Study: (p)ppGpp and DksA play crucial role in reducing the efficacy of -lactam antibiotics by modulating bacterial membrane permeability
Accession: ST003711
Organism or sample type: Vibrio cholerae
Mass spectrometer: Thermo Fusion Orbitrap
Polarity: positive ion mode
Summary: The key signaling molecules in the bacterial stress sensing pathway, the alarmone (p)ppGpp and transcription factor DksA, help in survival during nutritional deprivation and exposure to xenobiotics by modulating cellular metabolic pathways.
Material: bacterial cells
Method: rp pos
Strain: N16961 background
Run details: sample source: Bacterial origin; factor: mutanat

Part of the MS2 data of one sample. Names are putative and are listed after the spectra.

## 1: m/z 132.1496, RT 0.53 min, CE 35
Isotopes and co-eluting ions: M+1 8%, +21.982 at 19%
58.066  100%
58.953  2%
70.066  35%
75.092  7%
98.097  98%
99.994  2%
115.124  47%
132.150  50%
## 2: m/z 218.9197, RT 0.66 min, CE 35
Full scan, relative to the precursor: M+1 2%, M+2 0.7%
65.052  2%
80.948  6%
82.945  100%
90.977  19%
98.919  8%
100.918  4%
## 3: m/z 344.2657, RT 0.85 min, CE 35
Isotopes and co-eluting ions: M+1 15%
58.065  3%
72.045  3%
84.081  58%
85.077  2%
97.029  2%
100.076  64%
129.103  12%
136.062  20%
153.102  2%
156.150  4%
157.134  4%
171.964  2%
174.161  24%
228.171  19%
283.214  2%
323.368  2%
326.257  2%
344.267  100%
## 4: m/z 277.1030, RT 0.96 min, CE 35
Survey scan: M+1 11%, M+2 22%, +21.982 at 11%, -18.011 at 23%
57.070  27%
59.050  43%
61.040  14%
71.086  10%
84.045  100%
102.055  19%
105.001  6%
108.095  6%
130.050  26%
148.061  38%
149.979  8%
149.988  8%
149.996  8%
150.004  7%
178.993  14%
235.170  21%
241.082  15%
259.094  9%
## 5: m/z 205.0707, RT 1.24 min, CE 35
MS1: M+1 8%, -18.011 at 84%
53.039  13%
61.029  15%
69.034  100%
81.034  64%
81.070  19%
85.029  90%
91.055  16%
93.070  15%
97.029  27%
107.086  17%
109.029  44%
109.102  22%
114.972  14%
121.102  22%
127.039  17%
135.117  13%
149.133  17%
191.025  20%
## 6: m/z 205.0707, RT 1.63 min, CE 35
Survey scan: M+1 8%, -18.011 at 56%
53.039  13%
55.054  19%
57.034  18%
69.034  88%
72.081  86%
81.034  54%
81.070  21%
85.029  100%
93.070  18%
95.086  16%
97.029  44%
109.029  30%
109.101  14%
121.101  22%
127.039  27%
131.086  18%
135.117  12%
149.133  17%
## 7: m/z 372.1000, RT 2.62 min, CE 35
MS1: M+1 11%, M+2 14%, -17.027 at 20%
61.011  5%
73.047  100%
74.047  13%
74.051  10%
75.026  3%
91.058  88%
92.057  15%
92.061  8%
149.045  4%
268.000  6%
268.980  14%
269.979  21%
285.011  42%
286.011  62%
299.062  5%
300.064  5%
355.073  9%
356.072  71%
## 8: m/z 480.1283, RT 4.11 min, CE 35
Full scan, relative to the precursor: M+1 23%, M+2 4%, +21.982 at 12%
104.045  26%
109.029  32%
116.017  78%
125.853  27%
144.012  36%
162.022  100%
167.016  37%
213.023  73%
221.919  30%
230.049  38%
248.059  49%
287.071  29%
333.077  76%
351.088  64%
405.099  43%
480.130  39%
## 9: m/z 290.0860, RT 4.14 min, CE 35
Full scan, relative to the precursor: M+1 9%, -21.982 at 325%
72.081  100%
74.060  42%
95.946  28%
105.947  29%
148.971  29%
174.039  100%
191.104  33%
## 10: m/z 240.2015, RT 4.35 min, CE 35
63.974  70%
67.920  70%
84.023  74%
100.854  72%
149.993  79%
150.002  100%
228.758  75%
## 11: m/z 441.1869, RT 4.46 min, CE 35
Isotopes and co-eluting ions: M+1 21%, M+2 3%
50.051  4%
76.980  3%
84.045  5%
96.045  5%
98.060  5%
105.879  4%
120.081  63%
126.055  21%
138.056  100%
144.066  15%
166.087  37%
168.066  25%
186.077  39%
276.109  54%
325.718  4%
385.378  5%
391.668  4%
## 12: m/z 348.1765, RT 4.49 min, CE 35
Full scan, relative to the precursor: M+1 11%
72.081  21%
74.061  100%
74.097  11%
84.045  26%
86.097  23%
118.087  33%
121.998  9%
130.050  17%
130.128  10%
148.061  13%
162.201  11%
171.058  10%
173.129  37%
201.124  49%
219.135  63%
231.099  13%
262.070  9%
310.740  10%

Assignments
1 (132.1496): The ion is C6H18N3+.
Peak assignments: m/z 132.150 C6H18N3+ precursor; m/z 115.124 C6H15N2+ loss of NH3; m/z 75.092 C3H11N2+ loss of C3H7N; m/z 70.066 C4H8N+ loss of C2H10N2; m/z 58.066 C3H8N+ loss of C3H10N2
2 (218.9197): Unknown.
3 (344.2657): Level 4: C16H33N5O3 | [M+H]+.
Peak assignments: m/z 344.267 C16H34N5O3+ precursor; m/z 228.171 C11H22N3O2+; m/z 174.161 C8H20N3O+; m/z 157.134 C8H17N2O+; m/z 156.150 C8H18N3+; m/z 136.062 C5H6N5+; m/z 129.103 C6H13N2O+; m/z 100.076 C5H10NO+; m/z 84.081 C5H10N+; m/z 72.045 C3H6NO+; m/z 58.065 C3H8N+
4 (277.1030): Tentative composition C10H17N2O7+. This ion alone may not settle the call.
Peak assignments: m/z 259.094 C10H15N2O6+ loss of H2O; m/z 241.082 C10H13N2O5+ loss of 2 H2O; m/z 178.993 C3H3N2O7+ loss of C7H14; m/z 150.004 C3H4NO6+; m/z 148.061 C5H10NO4+; m/z 130.050 C5H8NO3+; m/z 102.055 C4H8NO2+; m/z 84.045 C4H6NO+; m/z 71.086 C5H11+; m/z 59.050 C3H7O+; m/z 57.070 C4H9+
5 (205.0707): The ion is C8H13O6+.
Peak assignments: m/z 127.039 C6H7O3+ loss of C2H6O3; m/z 109.029 C6H5O2+ loss of C2H8O4; m/z 97.029 C5H5O2+; m/z 93.070 C7H9+; m/z 91.055 C7H7+; m/z 85.029 C4H5O2+; m/z 81.070 C6H9+; m/z 81.034 C5H5O+; m/z 69.034 C4H5O+; m/z 61.029 C2H5O2+; m/z 53.039 C4H5+
6 (205.0707): The ion is C8H13O6+.
Peak assignments: m/z 127.039 C6H7O3+ loss of C2H6O3; m/z 109.029 C6H5O2+ loss of C2H8O4; m/z 97.029 C5H5O2+; m/z 93.070 C7H9+; m/z 85.029 C4H5O2+; m/z 81.070 C6H9+; m/z 81.034 C5H5O+; m/z 69.034 C4H5O+; m/z 57.034 C3H5O+; m/z 55.054 C4H7+; m/z 53.039 C4H5+
7 (372.1000): Unknown.
8 (480.1283): Likely formula C17H25N3O11S ([M+H]+, ion C17H26N3O11S+).
Peak assignments: m/z 480.130 C17H26N3O11S+ precursor; m/z 405.099 C15H21N2O9S+ loss of C2H5NO2; m/z 351.088 C12H19N2O8S+; m/z 333.077 C12H17N2O7S+; m/z 287.071 C11H15N2O5S+; m/z 248.059 C15H8N2O2+•; m/z 230.049 C9H12NO4S+; m/z 213.023 C9H9O4S+; m/z 167.016 C8H7O2S+; m/z 162.022 C5H8NO3S+; m/z 144.012 C5H6NO2S+; m/z 116.017 C4H6NOS+; m/z 109.029 C6H5O2+
9 (290.0860): The ion is C10H13N5NaO4+. This ion alone may not settle the call.
Peak assignments: m/z 174.039 C5H5N5NaO+; m/z 74.060 C3H8NO+; m/z 72.081 C4H10N+
10 (240.2015): Not annotated.
11 (441.1869): Likely formula C20H28N2O9 ([M+H]+, ion C20H29N2O9+).
Peak assignments: m/z 276.109 C11H18NO7+; m/z 186.077 C8H12NO4+; m/z 168.066 C8H10NO3+; m/z 166.087 C9H12NO2+; m/z 144.066 C6H10NO3+; m/z 138.056 C7H8NO2+; m/z 126.055 C6H8NO2+; m/z 120.081 C8H10N+; m/z 98.060 C5H8NO+; m/z 96.045 C5H6NO+; m/z 84.045 C4H6NO+
12 (348.1765): Likely formula C14H25N3O7 ([M+H]+, ion C14H26N3O7+).
Peak assignments: m/z 231.099 C9H15N2O5+; m/z 219.135 C9H19N2O4+; m/z 201.124 C9H17N2O3+; m/z 173.129 C8H17N2O2+; m/z 148.061 C5H10NO4+; m/z 130.050 C5H8NO3+; m/z 121.998 C4N3O2+; m/z 118.087 C5H12NO2+; m/z 86.097 C5H12N+; m/z 84.045 C4H6NO+; m/z 74.097 C4H12N+; m/z 74.061 C3H8NO+; m/z 72.081 C4H10N+
